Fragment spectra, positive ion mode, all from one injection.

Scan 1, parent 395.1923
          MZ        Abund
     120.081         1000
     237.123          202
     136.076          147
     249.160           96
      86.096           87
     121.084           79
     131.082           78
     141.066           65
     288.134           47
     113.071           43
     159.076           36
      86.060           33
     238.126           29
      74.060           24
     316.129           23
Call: Likely formula C18H26N4O6 ([M+H]+, ion C18H27N4O6+). Likely class: Polypeptides. (p = 0.96). Retention 1.4 min.
Candidates for C18H26N4O6 [M+H]+, with the chance of each: 0.20 CC(NC(=O)C(Cc1ccccc1)NC(=O)C(NC(=O)CN)C(C)O)C(=O)O (in silico); 0.80 none of these

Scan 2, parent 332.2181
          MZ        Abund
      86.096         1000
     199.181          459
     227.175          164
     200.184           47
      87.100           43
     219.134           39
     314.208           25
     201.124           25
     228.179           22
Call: Assigned ions: 227.175 C12H23N2O2+, 199.181 C11H23N2O+, 86.096 C5H12N+. Likely formula C15H29N3O5 ([M+H]+, ion C15H30N3O5+). (p = 1.00). Retention 1.3 min.

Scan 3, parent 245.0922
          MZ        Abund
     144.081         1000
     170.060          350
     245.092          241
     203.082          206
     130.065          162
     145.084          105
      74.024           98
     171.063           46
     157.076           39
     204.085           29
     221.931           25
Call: Fragment formulas: 203.082 C11H11N2O2+, 170.060 C11H8NO+, 144.081 C10H10N+, 130.065 C9H8N+, 74.024 C2H4NO2+. The ion is C13H13N2O3+. (p = 0.95). Retention 1.3 min.

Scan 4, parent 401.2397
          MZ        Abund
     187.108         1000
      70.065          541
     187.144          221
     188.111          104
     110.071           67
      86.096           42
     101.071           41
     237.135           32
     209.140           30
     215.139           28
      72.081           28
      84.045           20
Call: Peaks explained: 187.144 C9H19N2O2+, 187.108 C8H15N2O3+, 70.065 C4H8N+. Likely formula C18H32N4O6 ([M+H]+, ion C18H33N4O6+). Likely class: Polypeptides. (p = 1.00). Retention 1.4 min.
Candidates for C18H32N4O6 [M+H]+, with the chance of each: 0.08 CCC(C)C(NC(=O)C(N)C(C)O)C(=O)N1CCCC1C(=O)NC(C)C(=O)O (in silico); 0.06 CC(C)CC(NC(=O)C(N)C(C)O)C(=O)N1CCCC1C(=O)NC(C)C(=O)O (in silico); 0.86 none of these

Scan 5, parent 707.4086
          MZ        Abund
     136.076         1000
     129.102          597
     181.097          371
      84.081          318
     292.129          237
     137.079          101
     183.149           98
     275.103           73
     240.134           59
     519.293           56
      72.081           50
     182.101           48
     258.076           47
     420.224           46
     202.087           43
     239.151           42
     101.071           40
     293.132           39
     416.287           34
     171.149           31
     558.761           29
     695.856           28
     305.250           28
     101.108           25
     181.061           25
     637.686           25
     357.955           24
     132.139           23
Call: Fragment formulas: 136.076 C8H10NO+, 129.102 C6H13N2O+. Likely formula C33H54N8O9 ([M+H]+, ion C33H55N8O9+). Likely class: Carboxylic acids and derivatives. (p = 0.96). Retention 1.4 min.
Candidates for C33H54N8O9 [M+H]+, with the chance of each: 0.19 CC(NC(=O)C(NC(=O)C(NC(=O)C(CCCCN)NC(=O)C(CCC(N)=O)NC(=O)C(N)Cc1ccc(O)cc1)C(C)C)C(C)C)C(=O)O (in silico); 0.81 none of these

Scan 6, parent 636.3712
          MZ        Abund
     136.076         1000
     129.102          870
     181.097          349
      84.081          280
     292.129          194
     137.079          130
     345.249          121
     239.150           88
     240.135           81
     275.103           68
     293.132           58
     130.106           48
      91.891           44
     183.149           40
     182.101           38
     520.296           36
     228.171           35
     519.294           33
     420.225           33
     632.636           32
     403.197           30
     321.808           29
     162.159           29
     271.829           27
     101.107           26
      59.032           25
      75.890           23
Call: Peaks explained: 345.249 C16H33N4O4+, 292.129 C14H18N3O4+, 181.097 C9H13N2O2+, 136.076 C8H10NO+, 129.102 C6H13N2O+, 84.081 C5H10N+. Likely formula C30H49N7O8 ([M+H]+, ion C30H50N7O8+). Likely class: Carboxylic acids and derivatives. (p = 0.99). Retention 1.4 min.
Candidates for C30H49N7O8 [M+H]+, with the chance of each: 0.22 CC(C)C(NC(=O)C(NC(=O)C(CCCCN)NC(=O)C(CCC(N)=O)NC(=O)C(N)Cc1ccc(O)cc1)C(C)C)C(=O)O (in silico); 0.78 none of these

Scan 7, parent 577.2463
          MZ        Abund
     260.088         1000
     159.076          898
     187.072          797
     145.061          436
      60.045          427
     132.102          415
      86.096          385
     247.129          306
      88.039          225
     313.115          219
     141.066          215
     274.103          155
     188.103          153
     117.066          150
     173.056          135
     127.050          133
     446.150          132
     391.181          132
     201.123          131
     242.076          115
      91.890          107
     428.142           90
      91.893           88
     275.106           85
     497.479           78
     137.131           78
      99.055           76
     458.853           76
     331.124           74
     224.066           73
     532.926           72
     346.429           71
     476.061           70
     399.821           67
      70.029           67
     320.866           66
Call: Fragments: 260.088 C9H14N3O6+, 187.072 C7H11N2O4+, 159.076 C6H11N2O3+, 145.061 C5H9N2O3+, 132.102 C6H14NO2+, 60.045 C2H6NO+. Likely formula C22H36N6O12 ([M+H]+, ion C22H37N6O12+). Likely class: Carboxylic acids and derivatives. (p = 0.97). Retention 1.4 min.

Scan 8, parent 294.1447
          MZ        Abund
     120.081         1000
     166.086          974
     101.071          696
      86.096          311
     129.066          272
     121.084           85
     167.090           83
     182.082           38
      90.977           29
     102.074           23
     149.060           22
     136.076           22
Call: Fragment formulas: 166.086 C9H12NO2+, 129.066 C5H9N2O2+, 120.081 C8H10N+, 101.071 C4H9N2O+, 86.096 C5H12N+. Likely formula C14H19N3O4 ([M+H]+, ion C14H20N3O4+). Likely class: Carboxylic acids and derivatives. (p = 1.00). Retention 1.4 min.

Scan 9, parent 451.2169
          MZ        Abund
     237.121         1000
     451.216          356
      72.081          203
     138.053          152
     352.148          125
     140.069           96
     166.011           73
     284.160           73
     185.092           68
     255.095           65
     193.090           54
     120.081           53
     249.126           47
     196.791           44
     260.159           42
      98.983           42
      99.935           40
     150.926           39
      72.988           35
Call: Fragments: 352.148 C14H23N3NaO6+, 237.121 C10H18N2NaO3+, 138.053 C5H9NNaO2+, 72.081 C4H10N+. Likely formula C19H32N4O7 ([M+Na]+, ion C19H32N4NaO7+). (p = 0.96). Retention 1.6 min.
Candidates for C19H32N4O7 [M+Na]+, with the chance of each: 0.14 CC(C)C(N)C(=O)NC(CC(=O)O)C(=O)N1CCCC1C(=O)NC(C(=O)O)C(C)C (in silico); 0.86 none of these

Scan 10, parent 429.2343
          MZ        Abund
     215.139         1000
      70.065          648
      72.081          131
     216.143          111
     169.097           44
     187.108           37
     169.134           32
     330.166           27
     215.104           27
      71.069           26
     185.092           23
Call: Fragment formulas: 215.139 C10H19N2O3+, 72.081 C4H10N+, 70.065 C4H8N+. Likely formula C19H32N4O7 ([M+H]+, ion C19H33N4O7+). (p = 1.00). Retention 1.5 min.
Candidates for C19H32N4O7 [M+H]+, with the chance of each: 0.22 CC(C)C(N)C(=O)NC(CC(=O)O)C(=O)N1CCCC1C(=O)NC(C(=O)O)C(C)C (in silico); 0.78 none of these

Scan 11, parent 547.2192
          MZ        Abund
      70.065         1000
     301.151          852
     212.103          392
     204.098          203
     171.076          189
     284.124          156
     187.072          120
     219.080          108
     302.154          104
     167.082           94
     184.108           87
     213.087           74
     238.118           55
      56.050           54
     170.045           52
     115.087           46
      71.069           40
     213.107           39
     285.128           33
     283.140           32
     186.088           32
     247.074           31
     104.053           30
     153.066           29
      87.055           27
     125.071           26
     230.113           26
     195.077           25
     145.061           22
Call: Main product ions: 301.151 C12H21N4O5+, 212.103 C9H14N3O3+, 70.065 C4H8N+. Likely formula C21H34N6O9S ([M+H]+, ion C21H35N6O9S+). (p = 0.92). Retention 1.3 min.
Candidates for C21H34N6O9S [M+H]+, with the chance of each: 0.14 CSCCC(NC(=O)C(N)CC(=O)O)C(=O)N1CCCC1C(=O)NC(CC(N)=O)C(=O)NC(C)C(=O)O (in silico); 0.03 CSCCC(N)C(=O)NC(CC(=O)O)C(=O)N1CCCC1C(=O)NC(CC(N)=O)C(=O)NC(C)C(=O)O (in silico); 0.83 none of these

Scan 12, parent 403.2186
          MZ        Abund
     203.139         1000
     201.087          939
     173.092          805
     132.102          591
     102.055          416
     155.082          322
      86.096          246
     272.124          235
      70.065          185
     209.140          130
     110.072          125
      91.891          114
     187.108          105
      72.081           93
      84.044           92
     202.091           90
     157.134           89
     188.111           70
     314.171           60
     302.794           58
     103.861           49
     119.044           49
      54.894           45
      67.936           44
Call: Peaks explained: 203.139 C9H19N2O3+, 201.087 C8H13N2O4+, 173.092 C7H13N2O3+. Likely formula C17H30N4O7 ([M+H]+, ion C17H31N4O7+). Likely class: Polypeptides. (p = 0.97). Retention 1.5 min.

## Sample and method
Sample origin: Homo sapiens
Mass spectrometer: Q Exactive
Preparation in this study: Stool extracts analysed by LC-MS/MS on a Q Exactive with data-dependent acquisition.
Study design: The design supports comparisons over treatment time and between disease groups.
This injection: clinical group: Crohn's disease; time: week 0; material: feces
Data set: Untargeted Metabolomics Samples UCSD
